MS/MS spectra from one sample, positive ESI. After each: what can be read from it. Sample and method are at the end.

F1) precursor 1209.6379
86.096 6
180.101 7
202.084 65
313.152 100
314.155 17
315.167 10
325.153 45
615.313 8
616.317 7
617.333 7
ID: Unassigned. RT 4.5 min.

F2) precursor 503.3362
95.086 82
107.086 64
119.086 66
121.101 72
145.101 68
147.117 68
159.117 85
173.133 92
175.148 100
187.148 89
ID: [M+H]+ of C30H46O6. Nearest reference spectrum ilexgeninA, C12CC=C3C4C(C(=O)O)(CCC(C)C4(C)O)CCC3(C)C1(C)CCC1C2(C)CCC(O)C1(C)C(=O)O; the fit is partial, so an isomer is as likely. Belongs to Lipids and lipid-like molecules > Prenol lipids. RT 4.5 min.
Fragment ions: 95.086 C7H11+; 107.086 C8H11+; 119.086 C9H11+; 145.101 C11H13+; 147.117 C11H15+; 159.117 C12H15+; 173.133 C13H17+; 175.148 C13H19+; 187.148 C14H19+

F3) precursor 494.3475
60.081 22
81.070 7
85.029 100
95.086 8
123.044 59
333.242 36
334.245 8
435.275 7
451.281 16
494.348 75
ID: [M+H]+ of CAR 21:4;O2, C28H47NO6 (rule-based lipid annotation). RT 4.5 min.
Fragment ions: 60.081 C3H10N+; 81.070 C6H9+; 85.029 C4H5O2+; 95.086 C7H11+; 123.044 C7H7O2+; 333.242 C21H33O3+ loss of C7H15NO3; 435.275 C25H39O6+ loss of C3H9N; 494.348 C28H48NO6+ precursor

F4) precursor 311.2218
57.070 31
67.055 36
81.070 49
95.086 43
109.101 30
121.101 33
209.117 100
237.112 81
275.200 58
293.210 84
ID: Composition C18H31O4+; not identified further. RT 4.5 min.
Fragment ions: 57.070 C4H9+; 67.055 C5H7+; 81.070 C6H9+; 95.086 C7H11+; 109.101 C8H13+; 209.117 C12H17O3+ loss of C6H14O; 275.200 C18H27O2+ loss of 2 H2O; 293.210 C18H29O3+ loss of H2O

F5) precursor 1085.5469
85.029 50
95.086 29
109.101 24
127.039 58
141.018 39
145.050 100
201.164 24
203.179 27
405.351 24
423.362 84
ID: Composition C54H85O22+; not identified further. RT 4.5 min.
Fragment ions: 85.029 C4H5O2+; 95.086 C7H11+; 109.101 C8H13+; 127.039 C6H7O3+; 141.018 C6H5O4+; 145.050 C6H9O4+; 201.164 C15H21+; 203.179 C15H23+; 405.351 C30H45+; 423.362 C30H47O+

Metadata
Organism: Mus musculus
MS platform: Q Exactive
Study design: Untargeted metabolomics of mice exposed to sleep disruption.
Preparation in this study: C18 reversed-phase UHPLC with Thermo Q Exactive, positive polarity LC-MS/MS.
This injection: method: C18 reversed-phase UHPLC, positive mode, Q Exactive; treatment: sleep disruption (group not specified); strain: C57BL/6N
Dataset: ONR MouseStudy
Tags: Sleep disruption
